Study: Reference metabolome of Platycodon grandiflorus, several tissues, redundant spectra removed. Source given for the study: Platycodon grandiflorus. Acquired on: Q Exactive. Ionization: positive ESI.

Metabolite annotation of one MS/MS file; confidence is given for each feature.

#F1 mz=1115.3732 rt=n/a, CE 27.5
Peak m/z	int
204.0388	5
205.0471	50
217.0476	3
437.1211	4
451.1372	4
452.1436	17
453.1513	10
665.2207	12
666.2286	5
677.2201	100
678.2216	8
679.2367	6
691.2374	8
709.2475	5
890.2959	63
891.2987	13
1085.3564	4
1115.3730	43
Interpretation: Unassigned.

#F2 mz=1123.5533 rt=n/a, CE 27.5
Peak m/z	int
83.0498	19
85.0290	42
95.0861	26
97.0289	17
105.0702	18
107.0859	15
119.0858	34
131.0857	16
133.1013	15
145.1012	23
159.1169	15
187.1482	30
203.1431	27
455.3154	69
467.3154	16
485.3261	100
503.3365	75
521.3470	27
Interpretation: Composition C53H87O25+; not identified further. Likely class: Prenol lipids.
Peaks: 83.0498 = C5H7O+ | 85.0290 = C4H5O2+ | 95.0861 = C7H11+ | 97.0289 = C5H5O2+ | 105.0702 = C8H9+ | 107.0859 = C8H11+ | 119.0858 = C9H11+ | 131.0857 = C10H11+ | 133.1013 = C10H13+ | 145.1012 = C11H13+ | 159.1169 = C12H15+ | 187.1482 = C14H19+ | 203.1431 = C14H19O+ | 455.3154 = C29H43O4+ | 467.3154 = C30H43O4+ | 485.3261 = C30H45O5+ | 503.3365 = C30H47O6+

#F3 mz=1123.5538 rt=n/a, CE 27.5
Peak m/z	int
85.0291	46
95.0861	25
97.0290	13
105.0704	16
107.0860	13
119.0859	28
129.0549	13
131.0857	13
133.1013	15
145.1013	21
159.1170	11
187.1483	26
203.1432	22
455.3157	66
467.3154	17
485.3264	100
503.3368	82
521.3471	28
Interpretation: Composition C53H87O25+; not identified further. Likely class: Prenol lipids.
Peaks: 85.0291 = C4H5O2+ | 95.0861 = C7H11+ | 97.0290 = C5H5O2+ | 105.0704 = C8H9+ | 107.0860 = C8H11+ | 119.0859 = C9H11+ | 129.0549 = C6H9O3+ | 131.0857 = C10H11+ | 133.1013 = C10H13+ | 145.1013 = C11H13+ | 159.1170 = C12H15+ | 187.1483 = C14H19+ | 203.1432 = C14H19O+ | 455.3157 = C29H43O4+ | 467.3154 = C30H43O4+ | 485.3264 = C30H45O5+ | 503.3368 = C30H47O6+
